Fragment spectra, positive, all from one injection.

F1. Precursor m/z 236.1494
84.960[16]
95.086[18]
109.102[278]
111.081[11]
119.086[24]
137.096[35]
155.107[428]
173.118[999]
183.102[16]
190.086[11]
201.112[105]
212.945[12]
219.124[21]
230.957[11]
Composition C10H22NO5+; not identified further. Observed at 4.4 min.

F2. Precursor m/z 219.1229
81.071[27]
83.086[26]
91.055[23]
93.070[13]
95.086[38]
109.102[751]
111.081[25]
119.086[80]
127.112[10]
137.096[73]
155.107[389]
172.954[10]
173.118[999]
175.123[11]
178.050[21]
Main product ions: 173.118 C9H17O3+, 109.102 C8H13+. Likely formula C10H18O5 ([M+H]+, ion C10H19O5+). Observed at 4.4 min.
Chance of each structure for C10H18O5 [M+H]+: 2-Hydroxydecanedioic acid, O=C(O)CCCCCCCC(O)C(=O)O, p=0.44; none of these, p=0.56

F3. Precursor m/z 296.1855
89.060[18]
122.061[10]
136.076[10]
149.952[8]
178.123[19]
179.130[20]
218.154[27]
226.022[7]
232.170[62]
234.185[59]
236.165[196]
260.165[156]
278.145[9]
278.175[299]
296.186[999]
Fragments: 278.175 C16H24NO3+, 236.165 C14H22NO2+. Likely formula C16H25NO4 ([M+H]+, ion C16H26NO4+). Observed at 4.4 min.

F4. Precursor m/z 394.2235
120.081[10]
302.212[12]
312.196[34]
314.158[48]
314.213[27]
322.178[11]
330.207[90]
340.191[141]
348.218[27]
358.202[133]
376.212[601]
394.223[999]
Tentative composition C21H32NO6+. Observed at 4.5 min.

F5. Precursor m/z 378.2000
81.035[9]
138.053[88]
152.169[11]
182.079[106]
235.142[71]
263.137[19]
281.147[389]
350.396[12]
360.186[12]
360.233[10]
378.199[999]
Likely formula C17H29N3O5 ([M+Na]+, ion C17H29N3NaO5+). Likely class: Carboxylic acids and derivatives. Observed at 4.6 min.

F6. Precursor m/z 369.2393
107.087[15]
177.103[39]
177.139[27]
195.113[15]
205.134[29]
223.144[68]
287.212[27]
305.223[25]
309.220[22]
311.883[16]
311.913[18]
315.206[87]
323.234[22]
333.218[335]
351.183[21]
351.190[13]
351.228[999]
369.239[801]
Assigned ions: 351.228 C19H31N2O4+, 333.218 C19H29N2O3+, 315.206 C19H27N2O2+, 223.144 C12H19N2O2+. Likely formula C19H32N2O5 ([M+H]+, ion C19H33N2O5+). Observed at 4.6 min.
Chance of each structure for C19H32N2O5 [M+H]+: O=C(O)CCCCCCC1C(=O)NC(=O)N1CCC(O)C1CCCCC1, p=0.38; none of these, p=0.62

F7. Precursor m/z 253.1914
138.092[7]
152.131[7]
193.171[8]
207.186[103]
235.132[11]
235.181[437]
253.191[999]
Likely formula C14H24N2O2 ([M+H]+, ion C14H25N2O2+). Observed at 5.0 min.

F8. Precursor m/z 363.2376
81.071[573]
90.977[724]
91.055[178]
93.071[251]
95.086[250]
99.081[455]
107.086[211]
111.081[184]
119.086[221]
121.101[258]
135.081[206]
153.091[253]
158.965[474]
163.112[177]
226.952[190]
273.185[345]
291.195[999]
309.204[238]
Peaks explained: 291.195 C18H27O3+, 99.081 C6H11O+, 81.071 C6H9+. Likely formula C18H34O7 ([M+H]+, ion C18H35O7+). Observed at 5.0 min.

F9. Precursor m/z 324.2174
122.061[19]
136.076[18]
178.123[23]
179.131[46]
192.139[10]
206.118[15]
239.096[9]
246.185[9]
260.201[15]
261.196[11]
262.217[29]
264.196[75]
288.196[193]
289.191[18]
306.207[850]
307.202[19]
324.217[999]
Likely formula C18H29NO4 ([M+H]+, ion C18H30NO4+). Observed at 5.0 min.

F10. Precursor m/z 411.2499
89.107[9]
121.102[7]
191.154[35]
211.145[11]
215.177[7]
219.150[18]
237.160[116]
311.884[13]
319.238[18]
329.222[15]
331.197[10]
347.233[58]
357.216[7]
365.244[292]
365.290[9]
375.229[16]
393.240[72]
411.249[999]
Peaks explained: 393.240 C21H33N2O5+, 365.244 C20H33N2O4+, 347.233 C20H31N2O3+, 237.160 C13H21N2O2+. Composition C21H35N2O6+; not identified further. Likely class: Carboxylic acids and derivatives. Observed at 5.1 min.

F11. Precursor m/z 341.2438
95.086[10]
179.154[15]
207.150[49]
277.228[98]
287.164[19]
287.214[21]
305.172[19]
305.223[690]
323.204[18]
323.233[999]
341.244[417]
Fragment formulas: 323.233 C18H31N2O3+, 305.223 C18H29N2O2+, 277.228 C17H29N2O+, 207.150 C12H19N2O+. Composition C18H33N2O4+; not identified further. Observed at 5.1 min.

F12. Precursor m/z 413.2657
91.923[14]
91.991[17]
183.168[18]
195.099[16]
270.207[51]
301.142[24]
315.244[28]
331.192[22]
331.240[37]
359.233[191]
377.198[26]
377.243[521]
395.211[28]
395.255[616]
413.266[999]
Peaks explained: 395.255 C21H35N2O5+, 377.243 C21H33N2O4+, 359.233 C21H31N2O3+, 331.240 C20H31N2O2+, 315.244 C20H31N2O+, 270.207 C15H28NO3+. C21H37N2O6+ fits the precursor and fragments; [M+H]+ of C21H36N2O6. Structure not assigned. Observed at 5.2 min.

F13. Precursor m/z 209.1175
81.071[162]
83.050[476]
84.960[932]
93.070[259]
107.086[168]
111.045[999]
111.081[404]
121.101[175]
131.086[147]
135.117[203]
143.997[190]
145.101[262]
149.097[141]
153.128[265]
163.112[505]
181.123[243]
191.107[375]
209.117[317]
Composition C12H17O3+; not identified further. Possibly formed in the source. Observed at 5.3 min.

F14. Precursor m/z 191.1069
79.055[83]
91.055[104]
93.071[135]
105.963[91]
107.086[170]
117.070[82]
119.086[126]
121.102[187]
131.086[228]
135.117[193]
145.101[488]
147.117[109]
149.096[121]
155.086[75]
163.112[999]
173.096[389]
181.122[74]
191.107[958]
Composition C12H15O2+; not identified further. Possibly formed in the source. May be an in-source fragment of F13. Observed at 5.3 min.

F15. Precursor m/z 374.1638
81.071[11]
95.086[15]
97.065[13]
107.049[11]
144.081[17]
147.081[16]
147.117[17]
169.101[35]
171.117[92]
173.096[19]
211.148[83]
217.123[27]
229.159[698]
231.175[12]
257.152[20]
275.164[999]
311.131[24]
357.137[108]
Main product ions: 357.137 C17H25O6S+, 275.164 C17H23O3+, 229.159 C16H21O+, 171.117 C13H15+. Likely formula C17H24O6S ([M+NH4]+, ion C17H28NO6S+). Observed at 5.4 min.

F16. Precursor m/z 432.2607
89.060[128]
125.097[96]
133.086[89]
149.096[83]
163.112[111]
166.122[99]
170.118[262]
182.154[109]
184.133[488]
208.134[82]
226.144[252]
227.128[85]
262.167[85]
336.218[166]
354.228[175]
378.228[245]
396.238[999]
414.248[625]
Formula only (level 4): C21H37NO8, [M+H]+. Observed at 5.6 min.

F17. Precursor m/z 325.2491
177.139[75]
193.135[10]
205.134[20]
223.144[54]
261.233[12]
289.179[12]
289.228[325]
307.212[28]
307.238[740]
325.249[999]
Likely formula C18H32N2O3 ([M+H]+, ion C18H33N2O3+). Observed at 5.6 min.

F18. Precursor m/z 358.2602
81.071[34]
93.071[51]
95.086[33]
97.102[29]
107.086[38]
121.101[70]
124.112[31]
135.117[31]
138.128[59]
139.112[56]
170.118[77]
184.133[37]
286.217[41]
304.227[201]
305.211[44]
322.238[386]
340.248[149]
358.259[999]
Likely formula C19H35NO5 ([M+H]+, ion C19H36NO5+). Observed at 5.6 min.

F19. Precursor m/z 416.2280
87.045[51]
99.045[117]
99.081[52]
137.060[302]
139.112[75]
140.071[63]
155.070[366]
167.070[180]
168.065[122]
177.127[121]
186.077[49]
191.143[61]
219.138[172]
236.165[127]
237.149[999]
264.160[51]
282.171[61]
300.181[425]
Tentative composition C20H34NO8+. Observed at 5.9 min.

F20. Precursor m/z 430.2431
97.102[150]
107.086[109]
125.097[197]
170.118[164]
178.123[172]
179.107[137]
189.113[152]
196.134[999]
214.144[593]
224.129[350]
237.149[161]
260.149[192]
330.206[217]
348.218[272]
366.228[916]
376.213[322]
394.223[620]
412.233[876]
Tentative composition C21H36NO8+. Observed at 6.0 min.

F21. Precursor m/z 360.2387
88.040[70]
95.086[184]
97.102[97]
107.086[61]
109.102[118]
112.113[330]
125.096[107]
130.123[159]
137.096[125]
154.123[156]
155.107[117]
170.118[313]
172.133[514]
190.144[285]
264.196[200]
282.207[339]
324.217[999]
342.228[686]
Likely formula C18H33NO6 ([M+H]+, ion C18H34NO6+). Observed at 6.2 min.

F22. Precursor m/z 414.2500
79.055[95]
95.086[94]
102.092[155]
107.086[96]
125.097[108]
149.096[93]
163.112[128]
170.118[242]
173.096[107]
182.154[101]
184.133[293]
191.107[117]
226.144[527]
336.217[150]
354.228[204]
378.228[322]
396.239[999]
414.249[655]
Precursor ion composition C21H36NO7+; no structure assigned. Observed at 6.2 min.

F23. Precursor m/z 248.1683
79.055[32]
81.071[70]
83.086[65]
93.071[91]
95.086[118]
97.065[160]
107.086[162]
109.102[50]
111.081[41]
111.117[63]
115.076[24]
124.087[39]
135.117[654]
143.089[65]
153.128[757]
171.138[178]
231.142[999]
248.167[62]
Tentative composition C12H26NO2S+. Observed at 6.2 min.

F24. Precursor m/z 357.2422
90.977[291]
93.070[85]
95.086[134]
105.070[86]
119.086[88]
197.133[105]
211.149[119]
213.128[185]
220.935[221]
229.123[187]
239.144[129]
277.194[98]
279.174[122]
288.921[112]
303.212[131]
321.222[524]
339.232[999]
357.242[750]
Composition C23H33O3+; not identified further. Likely class: Steroids and steroid derivatives. Observed at 6.4 min.

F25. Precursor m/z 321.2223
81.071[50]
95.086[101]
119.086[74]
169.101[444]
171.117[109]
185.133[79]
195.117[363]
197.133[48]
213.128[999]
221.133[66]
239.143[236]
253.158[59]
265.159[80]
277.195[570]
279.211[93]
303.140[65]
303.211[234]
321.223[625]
Tentative composition C23H29O+. Observed at 6.4 min.

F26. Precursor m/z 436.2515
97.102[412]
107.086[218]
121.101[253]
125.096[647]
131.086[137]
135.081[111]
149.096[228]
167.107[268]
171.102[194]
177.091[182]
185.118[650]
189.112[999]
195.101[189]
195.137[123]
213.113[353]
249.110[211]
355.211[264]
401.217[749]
Likely formula C20H34O9 ([M+NH4]+, ion C20H38NO9+). Observed at 6.5 min.

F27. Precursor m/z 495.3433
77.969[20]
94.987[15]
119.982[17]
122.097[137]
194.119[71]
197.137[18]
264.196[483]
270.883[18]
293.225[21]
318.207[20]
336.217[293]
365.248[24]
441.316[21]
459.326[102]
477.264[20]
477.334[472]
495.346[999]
Main product ions: 477.334 C27H45N2O5+, 459.326 C27H43N2O4+, 336.217 C19H30NO4+, 264.196 C16H26NO2+, 194.119 C11H16NO2+, 122.097 C8H12N+. Formula C27H46N2O6 ([M+H]+), rings plus double bonds: 6. No structure assigned. Observed at 6.5 min.

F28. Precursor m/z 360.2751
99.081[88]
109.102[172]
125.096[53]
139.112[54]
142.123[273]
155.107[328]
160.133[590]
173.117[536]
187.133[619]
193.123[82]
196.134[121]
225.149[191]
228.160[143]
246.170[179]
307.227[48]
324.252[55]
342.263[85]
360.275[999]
Assigned ions: 246.170 C12H24NO4+, 187.133 C10H19O3+, 173.117 C9H17O3+, 160.133 C8H18NO2+, 155.107 C9H15O2+, 142.123 C8H16NO+. Likely formula C19H37NO5 ([M+H]+, ion C19H38NO5+). Likely class: Fatty Acyls. Observed at 6.6 min.

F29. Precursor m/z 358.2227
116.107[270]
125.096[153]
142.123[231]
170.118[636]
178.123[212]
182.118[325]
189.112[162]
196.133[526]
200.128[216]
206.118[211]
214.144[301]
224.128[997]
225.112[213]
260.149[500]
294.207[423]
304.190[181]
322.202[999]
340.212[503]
Likely formula C18H31NO6 ([M+H]+, ion C18H32NO6+). Observed at 6.6 min.

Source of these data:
Source: Mus musculus
Mass spectrometer: Q Exactive
Sample metadata: health: healthy; extract: methanol-water (4:1); method: C18 reverse phase, positive ESI, Q Exactive; material: feces
Project: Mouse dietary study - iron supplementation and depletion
